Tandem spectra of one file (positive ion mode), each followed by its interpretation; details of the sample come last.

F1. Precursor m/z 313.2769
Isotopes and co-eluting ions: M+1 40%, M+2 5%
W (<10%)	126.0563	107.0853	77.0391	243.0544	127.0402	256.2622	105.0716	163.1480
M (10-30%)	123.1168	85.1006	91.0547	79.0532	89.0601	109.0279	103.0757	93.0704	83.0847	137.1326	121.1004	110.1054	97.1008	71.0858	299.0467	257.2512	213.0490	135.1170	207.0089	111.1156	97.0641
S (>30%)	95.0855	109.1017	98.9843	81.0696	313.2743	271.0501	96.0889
Ion formula C19H37O3+; adduct and structure open. Eluted at 15.1 min.
Annotated peaks: 71.0858: C5H11+; 77.0391: C6H5+; 81.0696: C6H9+; 85.1006: C6H13+; 91.0547: C7H7+; 93.0704: C7H9+; 95.0855: C7H11+; 97.0641: C6H9O+; 97.1008: C7H13+; 103.0757: C5H11O2+; 107.0853: C8H11+; 109.1017: C8H13+; 123.1168: C9H15+; 135.1170: C10H15+; 137.1326: C10H17+; 163.1480: C12H19+; 313.2743: C19H37O3+ (precursor)

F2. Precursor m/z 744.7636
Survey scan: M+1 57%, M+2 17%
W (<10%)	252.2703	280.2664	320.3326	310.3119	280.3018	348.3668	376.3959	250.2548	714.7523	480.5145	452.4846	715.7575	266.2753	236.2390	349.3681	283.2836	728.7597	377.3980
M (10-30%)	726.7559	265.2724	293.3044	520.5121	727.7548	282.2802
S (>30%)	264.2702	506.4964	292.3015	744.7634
Ion formula C50H98NO2+; adduct and structure open. Likely class: Sphingolipids. Eluted at 15.1 min.
Annotated peaks: 250.2548: C17H32N+; 252.2703: C17H34N+; 264.2702: C18H34N+; 280.2664: C18H34NO+; 280.3018: C19H38N+; 282.2802: C18H36NO+; 292.3015: C20H38N+; 310.3119: C20H40NO+; 320.3326: C22H42N+; 376.3959: C26H50N+; 480.5145: C32H66NO+; 506.4964: C33H64NO2+; 520.5121: C34H66NO2+; 714.7523: C49H96NO+ loss of CH2O; 726.7559: C50H96NO+ loss of H2O; 744.7634: C50H98NO2+ (precursor)

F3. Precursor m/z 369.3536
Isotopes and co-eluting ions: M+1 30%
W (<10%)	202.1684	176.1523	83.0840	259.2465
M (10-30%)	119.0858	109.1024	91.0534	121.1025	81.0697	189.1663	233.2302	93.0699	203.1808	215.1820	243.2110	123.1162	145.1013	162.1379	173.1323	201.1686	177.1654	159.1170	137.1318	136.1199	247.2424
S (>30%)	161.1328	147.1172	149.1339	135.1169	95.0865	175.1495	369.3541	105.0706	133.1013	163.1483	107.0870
Ion formula C27H45+; adduct and structure open. Likely class: Steroids and steroid derivatives. Eluted at 15.1 min.
Annotated peaks: 81.0697: C6H9+; 93.0699: C7H9+; 95.0865: C7H11+; 105.0706: C8H9+; 107.0870: C8H11+; 109.1024: C8H13+; 119.0858: C9H11+; 121.1025: C9H13+; 123.1162: C9H15+; 133.1013: C10H13+; 135.1169: C10H15+; 145.1013: C11H13+; 147.1172: C11H15+; 149.1339: C11H17+; 159.1170: C12H15+; 161.1328: C12H17+; 163.1483: C12H19+; 173.1323: C13H17+; 175.1495: C13H19+; 177.1654: C13H21+; 203.1808: C15H23+; 243.2110: C18H27+; 247.2424: C18H31+; 369.3541: C27H45+ (precursor)

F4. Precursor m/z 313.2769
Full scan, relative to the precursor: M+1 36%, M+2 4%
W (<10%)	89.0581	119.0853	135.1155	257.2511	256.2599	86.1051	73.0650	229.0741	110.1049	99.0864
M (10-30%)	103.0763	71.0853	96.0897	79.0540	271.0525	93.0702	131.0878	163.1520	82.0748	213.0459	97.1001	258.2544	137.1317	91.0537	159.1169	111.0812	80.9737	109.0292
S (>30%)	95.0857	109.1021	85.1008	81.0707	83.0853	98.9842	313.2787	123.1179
Ion formula C19H37O3+; adduct and structure open. Eluted at 15.1 min.
Annotated peaks: 71.0853: C5H11+; 73.0650: C4H9O+; 79.0540: C6H7+; 81.0707: C6H9+; 83.0853: C6H11+; 85.1008: C6H13+; 91.0537: C7H7+; 93.0702: C7H9+; 95.0857: C7H11+; 103.0763: C5H11O2+; 109.1021: C8H13+; 111.0812: C7H11O+; 119.0853: C9H11+; 123.1179: C9H15+; 159.1169: C12H15+

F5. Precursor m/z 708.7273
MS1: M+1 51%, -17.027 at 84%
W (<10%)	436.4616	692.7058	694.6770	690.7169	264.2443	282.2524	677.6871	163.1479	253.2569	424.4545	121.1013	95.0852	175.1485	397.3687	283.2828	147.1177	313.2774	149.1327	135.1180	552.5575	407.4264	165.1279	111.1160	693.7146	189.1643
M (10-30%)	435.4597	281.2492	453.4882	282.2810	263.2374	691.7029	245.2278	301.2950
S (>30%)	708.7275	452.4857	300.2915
Best ion formula, uncertain: C46H94NO3+. Eluted at 15.1 min.
Annotated peaks: 95.0852: C7H11+; 121.1013: C9H13+; 135.1180: C10H15+; 147.1177: C11H15+; 149.1327: C11H17+; 163.1479: C12H19+; 165.1279: C11H17O+; 175.1485: C13H19+; 189.1643: C14H21+; 245.2278: C18H29+; 263.2374: C18H31O+; 281.2492: C18H33O2+; 282.2810: C18H36NO+; 300.2915: C18H38NO2+; 397.3687: C25H49O3+; 407.4264: C28H55O+; 424.4545: C28H58NO+; 435.4597: C30H59O+; 452.4857: C30H62NO+; 677.6871: C45H89O3+ loss of CH5N; 690.7169: C46H92NO2+ loss of H2O; 691.7029: C46H91O3+ loss of NH3; 708.7275: C46H94NO3+ (precursor)
